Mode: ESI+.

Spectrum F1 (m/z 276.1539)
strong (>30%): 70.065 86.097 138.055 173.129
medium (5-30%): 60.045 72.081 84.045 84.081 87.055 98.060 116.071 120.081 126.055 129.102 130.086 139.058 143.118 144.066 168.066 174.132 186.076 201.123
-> Ion C11H22N3O5+, likely [M+H]+ of C11H21N3O5; structure open. Observed at 0.5 min.
Peak assignments: 60.045: C2H6NO+; 70.065: C4H8N+; 72.081: C4H10N+; 84.045: C4H6NO+; 84.081: C5H10N+; 86.097: C5H12N+; 87.055: C3H7N2O+; 98.060: C5H8NO+; 116.071: C5H10NO2+; 120.081: C8H10N+; 126.055: C6H8NO2+; 129.102: C6H13N2O+; 130.086: C6H12NO2+; 138.055: C7H8NO2+; 143.118: C7H15N2O+; 144.066: C6H10NO3+; 168.066: C8H10NO3+; 173.129: C8H17N2O2+; 186.076: C8H12NO4+; 201.123: C9H17N2O3+

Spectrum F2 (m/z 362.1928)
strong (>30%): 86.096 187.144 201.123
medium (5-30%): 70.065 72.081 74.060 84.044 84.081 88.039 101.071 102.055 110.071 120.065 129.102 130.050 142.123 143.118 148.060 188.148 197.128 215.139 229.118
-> Ion C15H28N3O7+, likely [M+H]+ of C15H27N3O7; structure open. Observed at 0.6 min.
Peak assignments: 70.065: C4H8N+; 72.081: C4H10N+; 74.060: C3H8NO+; 84.044: C4H6NO+; 84.081: C5H10N+; 86.096: C5H12N+; 88.039: C3H6NO2+; 101.071: C4H9N2O+; 102.055: C4H8NO2+; 110.071: C5H8N3+; 120.065: C4H10NO3+; 129.102: C6H13N2O+; 130.050: C5H8NO3+; 142.123: C8H16NO+; 143.118: C7H15N2O+; 148.060: C5H10NO4+; 187.144: C9H19N2O2+; 197.128: C10H17N2O2+; 201.123: C9H17N2O3+; 215.139: C10H19N2O3+; 229.118: C10H17N2O4+

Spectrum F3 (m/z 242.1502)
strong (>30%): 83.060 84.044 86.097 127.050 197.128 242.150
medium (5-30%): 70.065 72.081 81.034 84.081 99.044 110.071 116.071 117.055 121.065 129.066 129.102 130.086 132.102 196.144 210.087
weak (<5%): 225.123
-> Composition C11H20N3O3+; not identified further. Class: Carboxylic acids and derivatives. Observed at 0.6 min.
Ranked candidates: CCC(C)C(NC(=O)C1CCC(N)=N1)C(=O)O as [M+H]+ (in silico), p=0.15; Gln-Ile, CCC(C)C(NC(=O)C(N)CCC(N)=O)C(=O)O as [M+H-H2O]+, p=0.08; CC(C)CC1NC(=O)C(CCC(N)=O)NC1=O as [M+H]+, p=0.05; something else, p=0.72
Peak assignments: 70.065: C4H8N+; 72.081: C4H10N+; 81.034: C5H5O+; 83.060: C4H7N2+; 84.044: C4H6NO+; 84.081: C5H10N+; 86.097: C5H12N+; 99.044: C5H7O2+; 110.071: C5H8N3+; 116.071: C5H10NO2+; 117.055: C5H9O3+; 121.065: C8H9O+; 127.050: C5H7N2O2+; 129.066: C5H9N2O2+; 129.102: C6H13N2O+; 130.086: C6H12NO2+; 132.102: C6H14NO2+; 196.144: C10H18N3O+; 197.128: C10H17N2O2+; 225.123: C11H17N2O3+; 242.150: C11H20N3O3+ precursor

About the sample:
Organism or sample type: Mus musculus
Mass spectrometer: Q Exactive
Preparation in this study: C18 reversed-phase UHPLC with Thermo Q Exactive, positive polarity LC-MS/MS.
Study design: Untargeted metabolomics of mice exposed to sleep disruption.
Strain: C57BL/6N
Treatment: sleep disruption (group not specified)
Method: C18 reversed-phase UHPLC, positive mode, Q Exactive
Data set: ONR MouseStudy
Keywords: Sleep disruption
